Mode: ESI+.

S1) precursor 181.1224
57.0350 / 8; 67.0556 / 10;
69.0713 / 9; 71.0505 / 10;
79.0548 / 14 (C6H7+); 81.0704 / 17 (C6H9+);
83.0497 / 14; 93.0703 / 33 (C7H9+ (C4H8O2 lost));
95.0860 / 21 (C7H11+ (C4H6O2 lost)); 97.0652 / 26 (C6H9O+ (C5H8O lost));
107.0859 / 41 (C8H11+ (C3H6O2 lost)); 111.0445 / 9 (C6H7O2+ (C5H10 lost));
111.0809 / 8; 111.9686 / 9;
121.0651 / 23 (C8H9O+ (C3H8O lost)); 121.1014 / 83 (C9H13+ (C2H4O2 lost));
123.0807 / 13 (C8H11O+ (C3H6O lost)); 125.0600 / 15 (C7H9O2+ (C4H8 lost));
129.9791 / 14; 135.0806 / 16;
135.1170 / 42 (C10H15+ (CH2O2 lost)); 139.0756 / 15 (C8H11O2+ (C3H6 lost));
145.1014 / 14 (C11H13+ (2 H2O lost)); 147.0674 / 12;
153.0909 / 8; 153.1276 / 11 (C10H17O+ (CO lost));
163.1119 / 37 (C11H15O+ (H2O lost)); 181.1208 / 100 (C11H17O2+ (precursor))
Best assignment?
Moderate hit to Dihydroactinidiolide, C1(C)(C)CCCC2(C)OC(=O)C=C12; C11H16O2 as [M+H]+. The formula is firmer than the structure. Compound class: Organoheterocyclic compounds / Benzofurans. RT 8.5 min.

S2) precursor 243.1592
69.0705 / 4 (C5H9+); 81.0705 / 12 (C6H9+);
93.0703 / 5 (C7H9+); 95.0860 / 7 (C7H11+);
105.0703 / 8 (C8H9+); 107.0859 / 9 (C8H11+);
109.0652 / 6 (C7H9O+); 119.0858 / 9 (C9H11+);
121.1015 / 9 (C9H13+); 123.0806 / 8 (C8H11O+);
123.1171 / 10 (C9H15+); 133.1014 / 13 (C10H13+);
147.1170 / 48 (C11H15+ (C2H8O4 lost)); 151.1120 / 21 (C10H15O+ (C3H8O3 lost));
165.1276 / 61 (C11H17O+ (C2H6O3 lost)); 169.1012 / 5;
175.1120 / 27 (C12H15O+ (CH8O3 lost)); 183.1169 / 9;
187.1120 / 5; 193.1226 / 100 (C12H17O2+ (CH6O2 lost));
197.1324 / 7; 197.1534 / 8 (C12H21O2+ (CH2O2 lost));
201.0917 / 4; 207.1380 / 6 (C13H19O2+ (2 H2O lost));
211.1328 / 9 (C12H19O3+ (CH4O lost)); 215.1421 / 5;
225.1275 / 5; 225.1482 / 34
What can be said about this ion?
Ion formula C13H23O4+; adduct and structure open. Confidence 1.00. RT 8.6 min.

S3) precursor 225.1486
71.0498 / 18; 81.0705 / 11 (C6H9+);
91.0546 / 7 (C7H7+); 93.0705 / 10 (C7H9+);
95.0860 / 11 (C7H11+); 105.0703 / 13 (C8H9+);
107.0857 / 8 (C8H11+); 109.0652 / 20 (C7H9O+);
109.1015 / 13 (C8H13+); 119.0858 / 20 (C9H11+);
121.1018 / 6 (C9H13+); 123.0806 / 14 (C8H11O+);
123.1170 / 7 (C9H15+); 127.0757 / 12;
133.1015 / 22 (C10H13+ (C3H8O3 lost)); 137.0964 / 13;
147.0802 / 6; 147.1170 / 55 (C11H15+ (C2H6O3 lost));
151.1119 / 79 (C10H15O+ from *C1CCC(=O)C1CC=CCC); 157.1005 / 6;
165.0911 / 39 (C10H13O2+ (C3H8O lost)); 165.1275 / 63 (C11H17O+ from *CC1CCC(=O)C1CC=CCC);
175.1119 / 42 (C12H15O+ (CH6O2 lost)); 179.1432 / 17;
193.0863 / 7; 193.1225 / 100 (C12H17O2+ (CH4O lost));
207.1378 / 22 (C13H19O2+ (H2O lost)); 225.1475 / 64 (C13H21O3+ (precursor))
Annotation?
[M+H]+, C13H20O3, CCC=CCC1C(=O)CCC1CC(=O)OC, Methyl jasmonate [level 2]. Compound class: Lipids and lipid-like molecules > Fatty Acyls. May be an in-source fragment of S2. RT 8.6 min.

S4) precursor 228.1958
55.0550 / 16 (C4H7+); 67.0549 / 28 (C5H7+);
69.0705 / 21 (C5H9+); 71.0497 / 8 (C4H7O+);
81.0705 / 43 (C6H9+); 83.0861 / 47 (C6H11+);
93.0704 / 11 (C7H9+); 95.0860 / 100 (C7H11+);
97.0653 / 10 (C6H9O+); 97.1016 / 31 (C7H13+);
99.0444 / 19 (C5H7O2+); 105.0702 / 6 (C8H9+);
107.0860 / 9 (C8H11+); 109.1016 / 66 (C8H13+);
111.0808 / 11 (C7H11O+); 119.0858 / 18 (C9H11+);
123.1170 / 10 (C9H15+); 130.1592 / 33 (C8H20N+ (C5H6O2 lost));
133.1014 / 19 (C10H13+ (C3H13NO2 lost)); 137.0962 / 9;
147.1168 / 11 (C11H15+ (C2H11NO2 lost)); 149.1327 / 7 (C11H17+ (C2H9NO2 lost));
151.1483 / 11 (C11H19+ (C2H7NO2 lost)); 175.1483 / 58 (C13H19+ (2 H2O + NH3 lost));
193.1589 / 26 (C13H21O+ (H2O + NH3 lost)); 210.1851 / 6 (C13H24NO+ (H2O lost));
211.1695 / 8 (C13H23O2+ (NH3 lost)); 228.1973 / 17 (C13H26NO2+ (precursor))
Which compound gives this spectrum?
Ion formula C13H26NO2+; adduct and structure open. Class: Fatty Acyls. Confidence 1.00. RT 8.6 min.

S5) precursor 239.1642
71.0499 / 28 (C4H7O+); 81.0705 / 27 (C6H9+);
83.0861 / 16 (C6H11+); 93.0704 / 17 (C7H9+);
95.0860 / 23 (C7H11+); 105.0702 / 20 (C8H9+);
107.0859 / 19 (C8H11+); 109.0652 / 27 (C7H9O+);
109.1016 / 17 (C8H13+); 111.0444 / 17;
111.0808 / 19 (C7H11O+); 119.0859 / 32 (C9H11+);
121.1015 / 15 (C9H13+); 123.0807 / 54 (C8H11O+);
133.1013 / 30 (C10H13+); 137.0962 / 28 (C9H13O+);
147.1170 / 25 (C11H15+ (C3H8O3 lost)); 161.0964 / 16;
161.1327 / 56 (C12H17+ (C2H6O3 lost)); 165.0912 / 19 (C10H13O2+ (C4H10O lost));
171.1170 / 28; 179.1069 / 28 (C11H15O2+ (C3H8O lost));
179.1432 / 47 (C12H19O+ (C2H4O2 lost)); 189.1275 / 59 (C13H17O+ (CH6O2 lost));
207.1031 / 16; 207.1382 / 100 (C13H19O2+ (CH4O lost));
221.1528 / 18; 239.1606 / 36
Annotation?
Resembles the [M+H]+ spectrum of Methyl jasmonate (CCC=CCC1C(=O)CCC1CC(=O)OC, m/z 225.1485); the precursor differs by +CH2. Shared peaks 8, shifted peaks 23. Likely C14H22O3, observed as [M+H]+. The formula is firmer than the structure. RT 8.6 min.

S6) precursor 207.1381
81.0704 / 8 (C6H9+); 87.0446 / 35 (C4H7O2+);
91.0547 / 8 (C7H7+); 93.0704 / 7 (C7H9+);
95.0860 / 9 (C7H11+); 105.0702 / 12 (C8H9+);
107.0859 / 7 (C8H11+); 109.0651 / 10 (C7H9O+ (C6H10O lost));
109.1015 / 5 (C8H13+ (C5H6O2 lost)); 119.0858 / 16 (C9H11+ (C4H8O2 lost));
121.0651 / 100 (C8H9O+ (C5H10O lost)); 121.1013 / 6 (C9H13+ (C4H6O2 lost));
123.0807 / 15 (C8H11O+ (C5H8O lost)); 133.1013 / 17 (C10H13+ (C3H6O2 lost));
137.0962 / 6 (C9H13O+ (C4H6O lost)); 147.0806 / 13 (C10H11O+ (C3H8O lost));
147.1170 / 22 (C11H15+ (C2H4O2 lost)); 151.0756 / 5 (C9H11O2+ (C4H8 lost));
161.0962 / 8 (C11H13O+ (C2H6O lost)); 161.1326 / 23 (C12H17+ (CH2O2 lost));
165.1277 / 5 (C11H17O+ (C2H2O lost)); 171.1169 / 11 (C13H15+ (2 H2O lost));
179.1074 / 6 (C11H15O2+ (C2H4 lost)); 179.1431 / 35 (C12H19O+ (CO lost));
189.0912 / 7; 189.1276 / 27 (C13H17O+ (H2O lost));
189.1635 / 5; 207.1381 / 53 (C13H19O2+ (precursor))
What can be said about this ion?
Ion formula C13H19O2+; adduct and structure open. Confidence 1.00. RT 8.6 min.

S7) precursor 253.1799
69.0705 / 51 (C5H9+); 81.0704 / 53 (C6H9+);
83.0861 / 53 (C6H11+); 85.0653 / 52 (C5H9O+);
95.0860 / 73 (C7H11+); 107.0859 / 82 (C8H11+);
109.1016 / 76 (C8H13+); 111.0807 / 45 (C7H11O+);
119.0859 / 80 (C9H11+); 121.1014 / 71 (C9H13+);
123.0808 / 47 (C8H11O+); 125.0964 / 86 (C8H13O+);
133.1014 / 74 (C10H13+); 137.0963 / 72 (C9H13O+);
147.1171 / 60 (C11H15+); 155.1068 / 40;
159.1169 / 50 (C12H15+ (C3H10O3 lost)); 165.1275 / 65 (C11H17O+ (C4H8O2 lost));
175.1122 / 49 (C12H15O+ (C3H10O2 lost)); 175.1483 / 89 (C13H19+ (C2H6O3 lost));
177.1276 / 52 (C12H17O+ (C3H8O2 lost)); 193.0851 / 45;
193.1216 / 75; 193.1590 / 73 (C13H21O+ (C2H4O2 lost));
217.1589 / 75 (C15H21O+ (2 H2O lost)); 221.1172 / 55;
235.1693 / 96 (C15H23O2+ (H2O lost)); 253.1794 / 100 (C15H25O3+ (precursor))
Best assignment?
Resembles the [M+H-H2O]+ spectrum of 5-hydroxyculmorin (CC1(C)C(O)CCC2(C)C3C(O)CC2(C)C(O)C31, m/z 237.1849); the precursor differs by +O. (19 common, 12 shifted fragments) That gives C15H25O3+. The scaffold is a hypothesis. RT 8.6 min.

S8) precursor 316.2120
69.0707 / 6 (C5H9+); 81.0704 / 7 (C6H9+);
93.0705 / 5 (C7H9+); 95.0861 / 7 (C7H11+);
107.0859 / 5 (C8H11+); 111.0446 / 10 (C6H7O2+);
119.0861 / 7 (C9H11+); 121.1013 / 5 (C9H13+);
133.1013 / 7 (C10H13+); 147.0807 / 7 (C10H11O+);
171.1168 / 11 (C13H15+); 185.1327 / 14 (C14H17+);
195.1169 / 5; 203.1435 / 12 (C14H19O+);
213.1286 / 9 (C15H17O+); 214.1256 / 6;
221.1537 / 34 (C14H21O2+ (C2H9NO3 lost)); 231.1382 / 31 (C15H19O2+ (CH11NO3 lost));
239.1641 / 13 (C14H23O3+ (C2H7NO2 lost)); 242.1248 / 7;
249.1486 / 67 (C15H21O3+ (CH9NO2 lost)); 256.1375 / 12;
267.1592 / 100 (C15H23O4+ (CH7NO lost)); 270.1558 / 5;
274.1443 / 7; 284.1288 / 44;
293.1333 / 6; 298.1850 / 5
What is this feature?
C16H30NO5+; most likely C16H26O5 as [M+NH4]+. No structure assigned. Confidence 0.97. RT 8.6 min.

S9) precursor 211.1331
67.0549 / 22 (C5H7+); 69.0706 / 15 (C5H9+);
79.0548 / 13 (C6H7+); 81.0705 / 64 (C6H9+);
83.0861 / 9 (C6H11+); 91.0547 / 35 (C7H7+);
93.0704 / 16 (C7H9+); 95.0496 / 10 (C6H7O+);
95.0860 / 19 (C7H11+); 97.0652 / 16 (C6H9O+);
105.0703 / 42 (C8H9+); 107.0859 / 16 (C8H11+);
109.0652 / 23 (C7H9O+); 109.1016 / 13 (C8H13+);
119.0858 / 55 (C9H11+ (C3H8O3 lost)); 121.1015 / 27 (C9H13+ (C3H6O3 lost));
123.0807 / 23 (C8H11O+ (C4H8O2 lost)); 123.1171 / 39 (C9H15+ (C3H4O3 lost));
133.1014 / 62 (C10H13+ (C2H6O3 lost)); 137.0962 / 14 (C9H13O+ (C3H6O2 lost));
147.1170 / 100 (C11H15+ (CH2O2 + H2O lost)); 151.1119 / 29 (C10H15O+ (C2H4O2 lost));
157.1013 / 29 (C12H13+ (3 H2O lost)); 165.1276 / 25 (C11H17O+ (CH2O2 lost));
175.1120 / 26 (C12H15O+ (2 H2O lost)); 179.1068 / 21 (C11H15O2+ (CH4O lost));
193.1223 / 9 (C12H17O2+ (H2O lost)); 211.1330 / 33 (C12H19O3+ (precursor))
Which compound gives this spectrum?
Ion formula C12H19O3+; adduct and structure open. Confidence 1.00. RT 8.7 min.

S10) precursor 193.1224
67.0549 / 14 (C5H7+); 69.0705 / 7 (C5H9+);
79.0548 / 10 (C6H7+); 81.0704 / 21 (C6H9+);
83.0497 / 7 (C5H7O+); 91.0547 / 24 (C7H7+);
93.0703 / 14 (C7H9+); 95.0496 / 10 (C6H7O+ (C6H10O lost));
95.0860 / 17 (C7H11+ (C5H6O2 lost)); 97.0652 / 15 (C6H9O+ (C6H8O lost));
105.0702 / 23 (C8H9+ (C4H8O2 lost)); 107.0859 / 13 (C8H11+ (C4H6O2 lost));
109.0651 / 19 (C7H9O+ (C5H8O lost)); 119.0858 / 33 (C9H11+ (C3H6O2 lost));
121.1014 / 9 (C9H13+ (C3H4O2 lost)); 123.0806 / 9 (C8H11O+ (C4H6O lost));
129.0700 / 10 (C10H9+ (C2H8O2 lost)); 130.0101 / 18;
131.0857 / 10 (C10H11+ (C2H6O2 lost)); 133.0650 / 6 (C9H9O+ (C3H8O lost));
133.1013 / 32 (C10H13+ (C2H4O2 lost)); 142.0197 / 7;
147.1169 / 100 (C11H15+ (CH2O2 lost)); 149.0961 / 16 (C10H13O+ (C2H4O lost));
157.1013 / 48 (C12H13+ (2 H2O lost)); 165.1275 / 36 (C11H17O+ (CO lost));
175.1118 / 81 (C12H15O+ (H2O lost)); 193.1223 / 90 (C12H17O2+ (precursor))
Best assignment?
Ion formula C12H17O2+; adduct and structure open. Confidence 1.00. RT 8.7 min.

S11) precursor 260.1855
81.0704 / 5 (C6H9+); 123.1173 / 5 (C9H15+);
147.1169 / 32 (C11H15+); 157.1013 / 5 (C12H13+);
165.1276 / 18 (C11H17O+ (C2H9NO3 lost)); 175.1121 / 8 (C12H15O+ (CH11NO3 lost));
193.1224 / 9 (C12H17O2+ (CH9NO2 lost)); 229.1435 / 100 (C12H21O4+ (CH5N lost));
243.1589 / 8
Best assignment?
Ion formula C13H26NO4+; adduct and structure open. Confidence 1.00. RT 8.7 min.

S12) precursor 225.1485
67.0549 / 4 (C5H7+); 69.0706 / 4 (C5H9+);
71.0862 / 5 (C5H11+); 81.0705 / 8 (C6H9+);
91.0547 / 4 (C7H7+); 95.0496 / 5 (C6H7O+);
95.0860 / 8 (C7H11+); 99.0808 / 4 (C6H11O+);
105.0704 / 6 (C8H9+); 109.0652 / 5 (C7H9O+);
111.0444 / 4 (C6H7O2+); 115.0393 / 6 (C5H7O3+);
119.0858 / 7 (C9H11+); 133.1014 / 7 (C10H13+ (C3H8O3 lost));
147.1170 / 24 (C11H15+ (C2H6O3 lost)); 151.1119 / 100 (C10H15O+ (C3H6O2 lost));
157.1014 / 5 (C12H13+ (CH8O3 lost)); 165.0911 / 5 (C10H13O2+ (C3H8O lost));
165.1276 / 30 (C11H17O+ (C2H4O2 lost)); 175.1119 / 12 (C12H15O+ (CH6O2 lost));
193.1227 / 20 (C12H17O2+ (CH4O lost)); 225.1488 / 9 (C13H21O3+ (precursor))
Best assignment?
C13H21O3+; most likely C13H20O3 as [M+H]+. No structure assigned. Confidence 0.99. RT 8.7 min.

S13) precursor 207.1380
67.0549 / 13 (C5H7+); 81.0704 / 21 (C6H9+);
91.0547 / 16 (C7H7+); 93.0703 / 19 (C7H9+);
95.0860 / 20 (C7H11+); 97.0653 / 13 (C6H9O+);
105.0703 / 25 (C8H9+); 107.0859 / 18 (C8H11+);
109.0651 / 18 (C7H9O+ (C6H10O lost)); 111.0444 / 13 (C6H7O2+ (C7H12 lost));
119.0858 / 38 (C9H11+ (C4H8O2 lost)); 121.0651 / 12 (C8H9O+ (C5H10O lost));
121.1014 / 13 (C9H13+ (C4H6O2 lost)); 123.0807 / 31 (C8H11O+ (C5H8O lost));
133.1013 / 37 (C10H13+ (C3H6O2 lost)); 137.0962 / 12 (C9H13O+ (C4H6O lost));
147.0806 / 27 (C10H11O+ (C3H8O lost)); 147.1170 / 57 (C11H15+ (C2H4O2 lost));
151.0754 / 13 (C9H11O2+ (C4H8 lost)); 161.0963 / 16 (C11H13O+ (C2H6O lost));
161.1326 / 51 (C12H17+ (CH2O2 lost)); 171.1169 / 32 (C13H15+ (2 H2O lost));
179.1067 / 12 (C11H15O2+ (C2H4 lost)); 179.1431 / 17 (C12H19O+ (CO lost));
189.0914 / 17; 189.1275 / 66 (C13H17O+ (H2O lost));
189.1636 / 13; 207.1381 / 100 (C13H19O2+ (precursor))
What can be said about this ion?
Ion formula C13H19O2+; adduct and structure open. Confidence 1.00. RT 8.7 min.

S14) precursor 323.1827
81.0705 / 5 (C6H9+); 95.0497 / 2 (C6H7O+);
95.0859 / 3 (C7H11+); 107.0859 / 3 (C8H11+);
109.0652 / 5 (C7H9O+); 109.1014 / 3 (C8H13+);
119.0861 / 3 (C9H11+); 121.1015 / 4 (C9H13+);
123.0804 / 3 (C8H11O+); 145.1011 / 2 (C11H13+);
157.1015 / 3 (C12H13+); 161.0962 / 2 (C11H13O+);
171.1168 / 2 (C13H15+); 175.1118 / 2 (C12H15O+);
185.0958 / 2 (C13H13O+); 189.1271 / 2 (C13H17O+);
203.1068 / 4 (C13H15O2+); 217.1217 / 3;
231.1009 / 3; 231.1372 / 3 (C13H20NaO2+ (C3H8O3 lost));
245.1172 / 2; 245.1542 / 3 (C16H21O2+ (H7NaO3 lost));
249.1101 / 13 (C12H18NaO4+ (C4H10O lost)); 263.1266 / 3 (C13H20NaO4+ (C3H8O lost));
273.1477 / 2; 291.1228 / 2;
291.1610 / 3; 323.1830 / 100 (C16H28NaO5+ (precursor))
What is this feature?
Ion formula C16H28NaO5+; adduct and structure open. This ion alone may not settle the call. Confidence 0.96. RT 8.7 min.

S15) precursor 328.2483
69.0707 / 5; 81.0704 / 4;
95.0859 / 6; 99.0808 / 6;
123.0809 / 6 (C8H11O+); 128.1437 / 14;
140.1071 / 30 (C8H14NO+); 141.0913 / 5;
158.1178 / 100 (C8H16NO2+); 176.1283 / 49 (C8H18NO3+);
200.1646 / 5; 275.1662 / 5;
310.2378 / 13 (C18H32NO3+ (H2O lost)); 328.2488 / 29 (C18H34NO4+ (precursor))
What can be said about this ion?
C18H33NO4, [M+H]+: CC(C)CC1NC(=O)CCCCCCCC(C)OC(=O)CC1O or an isomer (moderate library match). RT 8.8 min.

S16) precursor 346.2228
111.0445 / 8 (C6H7O2+); 181.1227 / 5 (C11H17O2+);
201.1274 / 5 (C14H17O+); 209.1535 / 10 (C13H21O2+);
219.1380 / 9 (C14H19O2+); 229.1224 / 5 (C15H17O2+);
237.1486 / 56 (C14H21O3+); 247.1328 / 11 (C15H19O3+ (C2H13NO3 lost));
265.1435 / 100 (C15H21O4+ (C2H11NO2 lost))
Identity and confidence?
C17H32NO6+; most likely C17H28O6 as [M+NH4]+. No structure assigned. Confidence 0.99. RT 8.8 min.

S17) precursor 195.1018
57.0707 / 43 (C4H9+); 67.0550 / 15 (C5H7+);
69.0706 / 13 (C5H9+); 79.0548 / 18 (C6H7+);
81.0705 / 20 (C6H9+); 93.0704 / 49 (C7H9+);
95.0860 / 30 (C7H11+); 107.0859 / 100 (C8H11+ (C3H4O3 lost));
109.1016 / 37 (C8H13+ (C3H2O3 lost)); 111.0808 / 26 (C7H11O+ (C4H4O2 lost));
119.0858 / 16 (C9H11+ (C2H4O3 lost)); 121.0651 / 26 (C8H9O+ (C3H6O2 lost));
121.1015 / 66 (C9H13+ (C2H2O3 lost)); 131.0857 / 13 (C10H11+ (CH2O2 + H2O lost));
135.0806 / 87 (C9H11O+ (C2H4O2 lost)); 135.1170 / 59;
137.0963 / 17 (C9H13O+ (C2H2O2 lost)); 139.0756 / 32 (C8H11O2+ (C3H4O lost));
139.1119 / 31 (C9H15O+ (C2O2 lost)); 149.0962 / 27 (C10H13O+ (CH2O2 lost));
149.1327 / 33; 153.0910 / 21 (C9H13O2+ (C2H2O lost));
163.0755 / 15 (C10H11O2+ (CH4O lost)); 167.1067 / 33 (C10H15O2+ (CO lost));
177.0910 / 15 (C11H13O2+ (H2O lost)); 177.1276 / 23;
180.0933 / 15; 195.1016 / 60 (C11H15O3+ (precursor))
Which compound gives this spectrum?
Ion formula C11H15O3+; adduct and structure open. Confidence 1.00. RT 8.8 min.

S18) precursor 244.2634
57.0706 / 18 (C4H9+); 62.0608 / 24 (C2H8NO+);
71.0862 / 14 (C5H11+); 85.1017 / 9 (C6H13+);
86.0969 / 1 (C5H12N+); 244.2635 / 100 (C15H34NO+ (precursor))
Best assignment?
C15H34NO+; most likely C15H33NO as [M+H]+. No structure assigned. Confidence 0.99. RT 8.8 min.
Ranked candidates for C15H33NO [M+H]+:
  2-(tridecan-2-ylamino)ethanol, CCCCCCCCCCCC(C)NCCO, p=0.16
  none of these, p=0.84

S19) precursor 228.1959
55.0550 / 17 (C4H7+); 67.0549 / 28 (C5H7+);
69.0706 / 22 (C5H9+); 71.0498 / 8 (C4H7O+);
81.0704 / 44 (C6H9+); 83.0861 / 44 (C6H11+);
85.0653 / 8 (C5H9O+); 93.0704 / 12 (C7H9+);
95.0860 / 100 (C7H11+); 97.0653 / 10 (C6H9O+);
97.1016 / 29 (C7H13+); 105.0703 / 7 (C8H9+);
107.0859 / 8 (C8H11+); 109.1015 / 69 (C8H13+);
111.0807 / 13 (C7H11O+); 119.0858 / 15 (C9H11+);
121.1014 / 8 (C9H13+); 123.1171 / 8 (C9H15+);
133.1013 / 18 (C10H13+ (C3H13NO2 lost)); 137.0961 / 8;
147.1171 / 9 (C11H15+ (C2H11NO2 lost)); 151.1483 / 11 (C11H19+ (C2H7NO2 lost));
154.1309 / 13; 175.1482 / 54 (C13H19+ (2 H2O + NH3 lost));
182.1260 / 8; 193.1588 / 25 (C13H21O+ (H2O + NH3 lost));
211.1691 / 8 (C13H23O2+ (NH3 lost)); 228.1980 / 10 (C13H26NO2+ (precursor))
What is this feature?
Ion formula C13H26NO2+; adduct and structure open. Class: Fatty Acyls. Confidence 1.00. RT 8.8 min.

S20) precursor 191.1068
55.0186 / 5 (C3H3O+); 67.0549 / 9 (C5H7+);
79.0548 / 9 (C6H7+); 81.0705 / 9 (C6H9+);
91.0547 / 11 (C7H7+); 93.0704 / 16 (C7H9+ (C5H6O2 lost));
97.0653 / 6 (C6H9O+ (C6H6O lost)); 105.0703 / 8 (C8H9+ (C4H6O2 lost));
107.0859 / 18 (C8H11+ (C4H4O2 lost)); 111.0444 / 5 (C6H7O2+ (C6H8 lost));
117.0702 / 9 (C9H9+ (C3H6O2 lost)); 119.0858 / 13 (C9H11+ (C3H4O2 lost));
121.0651 / 7 (C8H9O+ (C4H6O lost)); 121.1014 / 21 (C9H13+ (C3H2O2 lost));
129.0700 / 6 (C10H9+ (C2H6O2 lost)); 131.0857 / 28 (C10H11+ (C2H4O2 lost));
135.0807 / 5 (C9H11O+ (C3H4O lost)); 135.1170 / 21 (C10H15+ (C2O2 lost));
145.0650 / 5 (C10H9O+ (C2H6O lost)); 145.1013 / 45 (C11H13+ (CH2O2 lost));
147.1169 / 9 (C11H15+ (CO2 lost)); 149.0962 / 15 (C10H13O+ (C2H2O lost));
155.0857 / 7 (C12H11+ (2 H2O lost)); 163.1118 / 90 (C11H15O+ (CO lost));
173.0963 / 41 (C12H13O+ (H2O lost)); 181.1224 / 5;
191.1068 / 100 (C12H15O2+ (precursor))
What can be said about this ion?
Ion formula C12H15O2+; adduct and structure open. Confidence 1.00. RT 8.9 min.

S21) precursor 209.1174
55.0186 / 24 (C3H3O+); 67.0549 / 29 (C5H7+);
69.0705 / 10 (C5H9+); 79.0548 / 18 (C6H7+);
81.0704 / 30 (C6H9+); 83.0497 / 71 (C5H7O+);
83.0861 / 12 (C6H11+); 93.0704 / 38 (C7H9+);
95.0860 / 21 (C7H11+); 97.0652 / 21 (C6H9O+);
99.0444 / 9 (C5H7O2+); 107.0859 / 27 (C8H11+);
109.1015 / 12 (C8H13+); 111.0444 / 100 (C6H7O2+ (C6H10O lost));
111.0807 / 35 (C7H11O+ (C5H6O2 lost)); 119.0858 / 9 (C9H11+ (C3H6O3 lost));
121.1014 / 22 (C9H13+ (C3H4O3 lost)); 125.0599 / 13 (C7H9O2+ (C5H8O lost));
131.0857 / 12 (C10H11+ (C2H6O3 lost)); 135.1169 / 43 (C10H15+ (C2H2O3 lost));
145.1013 / 22 (C11H13+ (CH2O2 + H2O lost)); 149.0962 / 16 (C10H13O+ (C2H4O2 lost));
153.1275 / 75 (C10H17O+ (C2O2 lost)); 163.1118 / 40 (C11H15O+ (CH2O2 lost));
173.0962 / 11 (C12H13O+ (2 H2O lost)); 181.1223 / 27 (C11H17O2+ (CO lost));
191.1068 / 36 (C12H15O2+ (H2O lost)); 209.1173 / 43 (C12H17O3+ (precursor))
What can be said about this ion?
Ion formula C12H17O3+; adduct and structure open. Confidence 1.00. RT 8.9 min.

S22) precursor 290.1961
67.0548 / 4 (C5H7+); 109.1016 / 6 (C8H13+);
111.0443 / 21 (C6H7O2+); 135.1171 / 4 (C10H15+);
147.1169 / 4 (C11H15+); 153.1274 / 16 (C10H17O+);
163.1118 / 23 (C11H15O+); 173.0960 / 5 (C12H13O+);
181.1224 / 35 (C11H17O2+); 191.1067 / 48 (C12H15O2+ (C2H13NO3 lost));
209.1173 / 29 (C12H17O3+ (C2H11NO2 lost)); 227.1278 / 100 (C12H19O4+ (C2H9NO lost));
241.1434 / 40 (C13H21O4+ (CH7NO lost))
What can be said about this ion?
C14H28NO5+; most likely C14H24O5 as [M+NH4]+. No structure assigned. Confidence 1.00. RT 8.9 min.

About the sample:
Source given for the study: environmental samples
Method: laboratory 7
Material: algae extract 5% in marine DOM
Extract: PPL solid-phase extraction
Project: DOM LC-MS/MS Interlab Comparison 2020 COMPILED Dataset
